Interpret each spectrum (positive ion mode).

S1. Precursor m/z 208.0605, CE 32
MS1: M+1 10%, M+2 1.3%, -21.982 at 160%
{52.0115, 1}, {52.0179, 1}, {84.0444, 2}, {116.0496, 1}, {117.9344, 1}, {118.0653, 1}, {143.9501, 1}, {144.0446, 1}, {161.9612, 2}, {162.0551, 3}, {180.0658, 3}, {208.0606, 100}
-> Ion formula C10H10NO4+; adduct and structure open. Estimated probability 0.96. Retention time: 1.1 min.
Possible structures for C10H9NO4 [M+H]+ (probability): 5-(3-carboxyprop-1-enyl)pyridine-2-carboxylic acid, O=C(O)CC=Cc1ccc(C(=O)O)nc1 (0.10); other (0.90)
Fragment ions: 52.0179 C3H2N+ loss of C7H8O4; 84.0444 C4H6NO+ loss of C6H4O3; 116.0496 C8H6N+ loss of C2H4O4; 118.0653 C8H8N+ loss of C2H2O4; 144.0446 C9H6NO+ loss of CH2O2 + H2O; 162.0551 C9H8NO2+ loss of CH2O2; 180.0658 C9H10NO3+ loss of CO; 208.0606 precursor

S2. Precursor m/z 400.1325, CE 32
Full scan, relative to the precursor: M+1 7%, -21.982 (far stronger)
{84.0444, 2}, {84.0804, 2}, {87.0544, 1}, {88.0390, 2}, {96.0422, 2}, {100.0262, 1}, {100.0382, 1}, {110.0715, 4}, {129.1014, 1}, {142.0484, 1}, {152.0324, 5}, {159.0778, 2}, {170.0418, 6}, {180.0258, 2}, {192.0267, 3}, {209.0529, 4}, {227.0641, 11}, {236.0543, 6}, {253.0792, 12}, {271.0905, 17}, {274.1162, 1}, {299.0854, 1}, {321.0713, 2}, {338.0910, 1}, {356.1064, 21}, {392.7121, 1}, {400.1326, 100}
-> Likely formula C14H23N3O9 ([M+Na]+, ion C14H23N3NaO9+). Estimated probability 1.00. Retention time: 1.1 min.
Possible structures for C14H23N3O9 [M+Na]+ (probability): Thr-Glu-Glu, CC(O)C(N)C(=O)NC(CCC(=O)O)C(=O)NC(CCC(=O)O)C(=O)O (0.44); other (0.56)
Fragment ions: 84.0444 C4H6NO+; 84.0804 C5H10N+; 88.0390 C3H6NO2+; 96.0422 C3H7NNaO+; 110.0715 C5H8N3+; 142.0484 C4H9NNaO3+; 152.0324 C5H7NNaO3+; 159.0778 C9H12NaO+; 180.0258 C3H6N3O6+; 192.0267 C7H7NNaO4+; 209.0529 C7H10N2NaO4+ loss of C7H13NO5; 227.0641 C7H12N2NaO5+ loss of C7H11NO4; 253.0792 C9H14N2NaO5+ loss of C5H9NO4; 271.0905 C9H16N2NaO6+ loss of C5H7NO3; 299.0854 C10H16N2NaO7+ loss of C4H7NO2; 356.1064 C12H19N3NaO8+ loss of C2H4O; 400.1326 precursor

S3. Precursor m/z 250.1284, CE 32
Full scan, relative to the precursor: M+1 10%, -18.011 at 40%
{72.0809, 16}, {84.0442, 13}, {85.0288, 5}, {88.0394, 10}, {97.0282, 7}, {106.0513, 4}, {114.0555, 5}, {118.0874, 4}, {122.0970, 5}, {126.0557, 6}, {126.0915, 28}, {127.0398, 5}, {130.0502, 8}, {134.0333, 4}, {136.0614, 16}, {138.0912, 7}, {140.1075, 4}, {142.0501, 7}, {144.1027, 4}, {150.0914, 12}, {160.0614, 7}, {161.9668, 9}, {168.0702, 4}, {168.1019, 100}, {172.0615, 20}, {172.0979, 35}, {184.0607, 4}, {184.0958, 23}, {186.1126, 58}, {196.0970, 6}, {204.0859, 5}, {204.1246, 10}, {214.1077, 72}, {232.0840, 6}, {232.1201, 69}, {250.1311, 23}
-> Likely formula C10H19NO6 ([M+H]+, ion C10H20NO6+). Likely class: Carboxylic acids and derivatives. Estimated probability 0.98. Retention time: 1.1 min.
Possible structures for C10H19NO6 [M+H]+ (probability): CC(C)C(NC(C=O)C(O)C(O)CO)C(=O)O (in silico) (0.09); CC(C)C(NCC(=O)C(O)C(O)CO)C(=O)O (0.05); other (0.86)
Fragment ions: 72.0809 C4H10N+ loss of C6H10O6; 84.0442 C4H6NO+ loss of C6H14O5; 85.0288 C4H5O2+ loss of C6H15NO4; 88.0394 C3H6NO2+ loss of C7H14O4; 97.0282 C5H5O2+ loss of C5H15NO4; 114.0555 C5H8NO2+ loss of C5H12O4; 118.0874 C5H12NO2+ loss of C5H8O4; 122.0970 C8H12N+ loss of C2H8O6; 126.0557 C6H8NO2+ loss of C4H12O4; 126.0915 C7H12NO+ loss of C3H8O5; 127.0398 C6H7O3+ loss of C4H13NO3; 130.0502 C5H8NO3+ loss of C5H12O3; 136.0614 C4H10NO4+ loss of C6H10O2; 138.0912 C8H12NO+ loss of C2H8O5; 150.0914 C9H12NO+ loss of CH8O5; 160.0614 C6H10NO4+ loss of C4H10O2; 168.1019 C9H14NO2+ loss of CH6O4; 172.0615 C7H10NO4+ loss of C3H10O2; 172.0979 C8H14NO3+ loss of C2H6O3; 184.0607 C8H10NO4+ loss of C2H10O2; 186.1126 C9H16NO3+ loss of CH2O2 + H2O; 196.0970 C10H14NO3+ loss of 3 H2O; 204.0859 C8H14NO5+ loss of C2H6O; 214.1077 C10H16NO4+ loss of 2 H2O; 250.1311 precursor

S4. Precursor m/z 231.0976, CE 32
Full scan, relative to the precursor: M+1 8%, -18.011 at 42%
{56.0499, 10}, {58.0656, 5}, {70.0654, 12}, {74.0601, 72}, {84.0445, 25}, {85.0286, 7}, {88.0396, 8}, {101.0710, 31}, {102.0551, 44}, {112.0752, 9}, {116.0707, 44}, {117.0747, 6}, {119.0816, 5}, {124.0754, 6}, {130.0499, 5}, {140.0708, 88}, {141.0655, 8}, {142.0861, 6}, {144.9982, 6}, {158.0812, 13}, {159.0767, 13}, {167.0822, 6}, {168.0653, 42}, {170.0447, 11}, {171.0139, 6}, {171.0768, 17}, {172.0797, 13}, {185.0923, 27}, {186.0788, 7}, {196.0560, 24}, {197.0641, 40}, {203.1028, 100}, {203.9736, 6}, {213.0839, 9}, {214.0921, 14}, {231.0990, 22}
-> Ion formula C9H15N2O5+; adduct and structure open. Estimated probability 1.00. Retention time: 1.1 min.
Fragment ions: 56.0499 C3H6N+ loss of C6H9NO5; 58.0656 C3H8N+ loss of C6H7NO5; 70.0654 C4H8N+ loss of C5H7NO5; 74.0601 C3H8NO+ loss of C6H7NO4; 84.0445 C4H6NO+ loss of C5H9NO4; 85.0286 C4H5O2+ loss of C5H10N2O3; 88.0396 C3H6NO2+ loss of C6H9NO3; 101.0710 C4H9N2O+ loss of C5H6O4; 102.0551 C4H8NO2+ loss of C5H7NO3; 112.0752 C6H10NO+ loss of C3H5NO4; 116.0707 C5H10NO2+ loss of C4H5NO3; 119.0816 C4H11N2O2+ loss of C5H4O3; 124.0754 C7H10NO+ loss of C2H5NO4; 130.0499 C5H8NO3+ loss of C4H7NO2; 140.0708 C7H10NO2+ loss of C2H5NO3; 141.0655 C6H9N2O2+ loss of C3H6O3; 142.0861 C7H12NO2+ loss of C2H3NO3; 158.0812 C7H12NO3+ loss of C2H3NO2; 159.0767 C6H11N2O3+ loss of C3H4O2; 167.0822 C8H11N2O2+ loss of CH2O2 + H2O; 168.0653 C8H10NO3+ loss of CH5NO2; 170.0447 C7H8NO4+ loss of C2H7NO; 171.0768 C7H11N2O3+ loss of C2H4O2; 185.0923 C8H13N2O3+ loss of CH2O2; 203.1028 C8H15N2O4+ loss of CO; 231.0990 precursor

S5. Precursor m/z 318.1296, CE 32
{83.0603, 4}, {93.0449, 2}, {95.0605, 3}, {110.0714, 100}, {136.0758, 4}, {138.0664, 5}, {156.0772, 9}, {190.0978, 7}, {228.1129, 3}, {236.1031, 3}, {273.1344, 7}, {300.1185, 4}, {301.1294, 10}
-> Likely formula C12H19N3O7 ([M+H]+, ion C12H20N3O7+). Likely class: Carboxylic acids and derivatives. Estimated probability 0.99. Retention time: 1.1 min.
Possible structures for C12H19N3O7 [M+H]+ (probability): NC(Cc1cnc[nH]1)C(=O)OC(C=O)C(O)C(O)C(O)CO (0.29); NC(Cc1cnc[nH]1)C(=O)OCC(O)C(O)C(O)C(O)C=O (0.11); NC(Cc1cnc[nH]1)C(=O)OC1C(O)C(O)OC(CO)C1O (0.09); NC(Cc1cnc[nH]1)C(=O)OC1C(O)OC(CO)C(O)C1O (0.07); NC(Cc1cnc[nH]1)C(=O)C(=O)C(O)C(O)C(O)C(O)CO (0.07); other (0.37)
Fragment ions: 83.0603 C4H7N2+; 110.0714 C5H8N3+; 138.0664 C6H8N3O+ loss of C6H12O6; 156.0772 C6H10N3O2+ loss of C6H10O5; 190.0978 C10H12N3O+ loss of C2H8O6; 300.1185 C12H18N3O6+ loss of H2O

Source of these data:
Organism or sample type: Homo sapiens
Instrument: Thermo Q Exactive HF-X Orbitrap
Run details: material: seminal plasma; birth outcome: Not-live birth; clinical group: low semen quality; seminal quality: LSQ; chromatography: Reversed phase; Acquity UPLC HSS T3 C18 (100 x 2.1mm, 1.8um)
Data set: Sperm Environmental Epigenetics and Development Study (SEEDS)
